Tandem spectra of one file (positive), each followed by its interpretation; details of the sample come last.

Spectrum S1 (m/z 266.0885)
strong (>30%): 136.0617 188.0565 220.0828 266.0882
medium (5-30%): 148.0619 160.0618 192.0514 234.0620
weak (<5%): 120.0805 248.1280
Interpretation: Likely formula C10H11N5O4 ([M+H]+, ion C10H12N5O4+). Class: Carboxylic acids and derivatives. Eluted at 115 s.
Peak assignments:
  136.0617 = C5H6N5+
  148.0619 = C6H6N5+
  160.0618 = C7H6N5+
  188.0565 = C8H6N5O+
  192.0514 = C7H6N5O2+
  220.0828 = C9H10N5O2+
  234.0620 = C9H8N5O3+
  266.0882 = C10H12N5O4+ precursor
Structure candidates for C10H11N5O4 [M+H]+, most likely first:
  COC(=O)CC(Nc1ncnc2nc[nH]c12)C(=O)O (in silico) 0.10
  2-(7H-purin-6-ylamino)pentanedioic acid, O=C(O)CCC(Nc1ncnc2nc[nH]c12)C(=O)O 0.04
  other 0.86

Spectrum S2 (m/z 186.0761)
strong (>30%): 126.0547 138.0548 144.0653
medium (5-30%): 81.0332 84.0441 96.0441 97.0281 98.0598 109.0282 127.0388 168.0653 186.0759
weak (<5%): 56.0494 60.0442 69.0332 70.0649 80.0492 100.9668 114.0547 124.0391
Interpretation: Composition C8H12NO4+; not identified further. Class: Organooxygen compounds. Eluted at 104 s.
Peak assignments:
  60.0442 = C2H6NO+
  69.0332 = C4H5O+
  70.0649 = C4H8N+
  81.0332 = C5H5O+
  84.0441 = C4H6NO+
  96.0441 = C5H6NO+
  97.0281 = C5H5O2+
  98.0598 = C5H8NO+
  109.0282 = C6H5O2+
  126.0547 = C6H8NO2+
  127.0388 = C6H7O3+
  138.0548 = C7H8NO2+
  144.0653 = C6H10NO3+
  168.0653 = C8H10NO3+
  186.0759 = C8H12NO4+ precursor

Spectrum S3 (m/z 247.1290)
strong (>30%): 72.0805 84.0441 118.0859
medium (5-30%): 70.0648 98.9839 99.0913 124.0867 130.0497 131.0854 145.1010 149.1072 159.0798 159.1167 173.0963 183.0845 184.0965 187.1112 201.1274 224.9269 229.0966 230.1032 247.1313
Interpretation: Likely formula C10H18N2O5 ([M+H]+, ion C10H19N2O5+). Class: Carboxylic acids and derivatives. Eluted at 101 s.
Peak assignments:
  70.0648 = C4H8N+
  72.0805 = C4H10N+
  84.0441 = C4H6NO+
  99.0913 = C5H11N2+
  118.0859 = C5H12NO2+
  130.0497 = C5H8NO3+
  149.1072 = C9H13N2+
  184.0965 = C9H14NO3+
Structure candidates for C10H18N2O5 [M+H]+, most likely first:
  gamma-glutamylvaline, CC(C)C(NC(=O)CCC(N)C(=O)O)C(=O)O 0.29
  2-amino-5-[[(1S)-1-carboxybutyl]amino]-5-oxopentanoic acid, CCCC(NC(=O)CCC(N)C(=O)O)C(=O)O 0.29
  other 0.42

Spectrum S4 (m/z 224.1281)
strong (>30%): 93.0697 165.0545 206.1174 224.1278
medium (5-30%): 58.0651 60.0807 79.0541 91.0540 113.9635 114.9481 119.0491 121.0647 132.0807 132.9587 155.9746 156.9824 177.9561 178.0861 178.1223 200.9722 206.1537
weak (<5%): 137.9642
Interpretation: Composition C12H18NO3+; not identified further. Eluted at 116 s.
Peak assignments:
  58.0651 = C3H8N+
  60.0807 = C3H10N+
  79.0541 = C6H7+
  91.0540 = C7H7+
  93.0697 = C7H9+
  119.0491 = C8H7O+
  121.0647 = C8H9O+
  132.0807 = C9H10N+
  165.0545 = C9H9O3+
  178.0861 = C10H12NO2+
  178.1223 = C11H16NO+
  206.1174 = C12H16NO2+
  224.1278 = C12H18NO3+ precursor

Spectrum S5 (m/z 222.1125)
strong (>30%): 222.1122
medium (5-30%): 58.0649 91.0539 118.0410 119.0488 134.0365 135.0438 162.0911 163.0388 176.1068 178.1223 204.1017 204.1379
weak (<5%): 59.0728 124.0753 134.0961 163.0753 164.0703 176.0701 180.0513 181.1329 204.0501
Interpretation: Composition C12H16NO3+; not identified further. Eluted at 100 s.
Peak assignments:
  58.0649 = C3H8N+
  91.0539 = C7H7+
  118.0410 = C8H6O+•
  119.0488 = C8H7O+
  124.0753 = C7H10NO+
  134.0365 = C8H6O2+•
  134.0961 = C9H12N+
  135.0438 = C8H7O2+
  162.0911 = C10H12NO+
  163.0388 = C9H7O3+
  163.0753 = C10H11O2+
  164.0703 = C9H10NO2+
  176.0701 = C10H10NO2+
  176.1068 = C11H14NO+
  178.1223 = C11H16NO+
  204.1017 = C12H14NO2+
  222.1122 = C12H16NO3+ precursor

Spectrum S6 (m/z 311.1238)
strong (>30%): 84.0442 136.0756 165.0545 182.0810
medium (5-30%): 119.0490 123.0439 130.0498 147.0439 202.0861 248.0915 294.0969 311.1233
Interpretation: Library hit: Glutamyltyrosine; C14H18N2O6; [M+H]+; NC(CCC(=O)NC(Cc1ccc(O)cc1)C(=O)O)C(=O)O. (Organic acids and derivatives / Carboxylic acids and derivatives). Eluted at 113 s.
Peak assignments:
  84.0442 = C4H6NO+
  119.0490 = C8H7O+
  123.0439 = C7H7O2+
  130.0498 = C5H8NO3+ (*C(=O)CCC(N)C(=O)O)
  136.0756 = C8H10NO+ tyrosine immonium
  147.0439 = C9H7O2+
  165.0545 = C9H9O3+ (*C(Cc1ccc(O)cc1)C(=O)O)
  182.0810 = C9H12NO3+ (*NC(Cc1ccc(O)cc1)C(=O)O)
  202.0861 = C12H12NO2+
  248.0915 = C13H14NO4+
  294.0969 = C14H16NO6+
  311.1233 = C14H19N2O6+ precursor

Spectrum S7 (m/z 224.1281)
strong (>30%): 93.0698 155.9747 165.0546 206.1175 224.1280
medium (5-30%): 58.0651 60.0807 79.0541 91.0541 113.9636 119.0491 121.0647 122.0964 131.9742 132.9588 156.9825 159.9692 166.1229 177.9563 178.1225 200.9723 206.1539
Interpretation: Composition C12H18NO3+; not identified further. Eluted at 100 s.
Peak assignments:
  58.0651 = C3H8N+
  60.0807 = C3H10N+
  79.0541 = C6H7+
  91.0541 = C7H7+
  93.0698 = C7H9+
  119.0491 = C8H7O+
  121.0647 = C8H9O+
  122.0964 = C8H12N+
  165.0546 = C9H9O3+
  166.1229 = C10H16NO+
  178.1225 = C11H16NO+
  206.1175 = C12H16NO2+
  224.1280 = C12H18NO3+ precursor

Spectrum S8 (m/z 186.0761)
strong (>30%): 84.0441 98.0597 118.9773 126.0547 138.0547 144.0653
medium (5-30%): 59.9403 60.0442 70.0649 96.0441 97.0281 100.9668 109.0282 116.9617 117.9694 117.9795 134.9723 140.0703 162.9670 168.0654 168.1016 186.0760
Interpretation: Composition C8H12NO4+; not identified further. Eluted at 110 s.
Peak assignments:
  60.0442 = C2H6NO+
  70.0649 = C4H8N+
  84.0441 = C4H6NO+
  96.0441 = C5H6NO+
  97.0281 = C5H5O2+
  98.0597 = C5H8NO+
  109.0282 = C6H5O2+
  126.0547 = C6H8NO2+
  138.0547 = C7H8NO2+
  140.0703 = C7H10NO2+
  144.0653 = C6H10NO3+
  168.0654 = C8H10NO3+
  186.0760 = C8H12NO4+ precursor

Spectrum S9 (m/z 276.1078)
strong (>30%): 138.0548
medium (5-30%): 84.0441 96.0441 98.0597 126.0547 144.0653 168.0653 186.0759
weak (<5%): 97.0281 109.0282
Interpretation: Composition C11H18NO7+; not identified further. Class: Organooxygen compounds. Eluted at 102 s.
Peak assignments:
  84.0441 = C4H6NO+
  96.0441 = C5H6NO+
  98.0597 = C5H8NO+
  126.0547 = C6H8NO2+
  138.0548 = C7H8NO2+
  144.0653 = C6H10NO3+
  168.0653 = C8H10NO3+
  186.0759 = C8H12NO4+

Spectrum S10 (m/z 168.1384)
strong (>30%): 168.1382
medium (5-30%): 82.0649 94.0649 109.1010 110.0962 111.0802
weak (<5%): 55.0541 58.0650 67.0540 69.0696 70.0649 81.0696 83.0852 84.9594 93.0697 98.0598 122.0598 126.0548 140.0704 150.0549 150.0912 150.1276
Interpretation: Composition C10H18NO+; not identified further. Eluted at 114 s.
Peak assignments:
  55.0541 = C4H7+
  58.0650 = C3H8N+
  67.0540 = C5H7+
  69.0696 = C5H9+
  70.0649 = C4H8N+
  81.0696 = C6H9+
  82.0649 = C5H8N+
  83.0852 = C6H11+
  93.0697 = C7H9+
  94.0649 = C6H8N+
  98.0598 = C5H8NO+
  109.1010 = C8H13+
  110.0962 = C7H12N+
  111.0802 = C7H11O+
  150.1276 = C10H16N+
  168.1382 = C10H18NO+ precursor

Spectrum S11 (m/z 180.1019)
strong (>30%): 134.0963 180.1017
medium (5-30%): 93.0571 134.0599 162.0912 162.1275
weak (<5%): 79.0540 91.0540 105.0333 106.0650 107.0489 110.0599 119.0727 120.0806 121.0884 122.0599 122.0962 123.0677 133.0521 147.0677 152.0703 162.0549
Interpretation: Composition C10H14NO2+; not identified further. Eluted at 111 s.
Peak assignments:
  79.0540 = C6H7+
  91.0540 = C7H7+
  93.0571 = C6H7N+•
  105.0333 = C7H5O+
  106.0650 = C7H8N+
  120.0806 = C8H10N+
  122.0599 = C7H8NO+
  122.0962 = C8H12N+
  134.0599 = C8H8NO+
  134.0963 = C9H12N+
  152.0703 = C8H10NO2+
  162.0912 = C10H12NO+
  180.1017 = C10H14NO2+ precursor

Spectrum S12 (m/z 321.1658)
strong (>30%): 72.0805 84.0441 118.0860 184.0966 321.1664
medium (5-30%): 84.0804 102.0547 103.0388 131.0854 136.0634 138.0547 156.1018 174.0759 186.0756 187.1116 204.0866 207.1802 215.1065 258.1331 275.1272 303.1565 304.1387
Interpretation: Composition C13H25N2O7+; not identified further. Class: Carboxylic acids and derivatives. Eluted at 101 s.
Peak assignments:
  72.0805 = C4H10N+
  84.0441 = C4H6NO+
  84.0804 = C5H10N+
  102.0547 = C4H8NO2+
  103.0388 = C4H7O3+
  118.0860 = C5H12NO2+
  131.0854 = C10H11+
  138.0547 = C7H8NO2+
  156.1018 = C8H14NO2+
  174.0759 = C7H12NO4+
  184.0966 = C9H14NO3+
  186.0756 = C8H12NO4+
  204.0866 = C8H14NO5+
  258.1331 = C12H20NO5+
  304.1387 = C13H22NO7+
  321.1664 = C13H25N2O7+ precursor

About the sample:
Mass spectrometer: Orbitrap Fusion Lumos
Sample: material: algal extract; method: positive mode, MS2, Orbitrap Fusion Lumos
Data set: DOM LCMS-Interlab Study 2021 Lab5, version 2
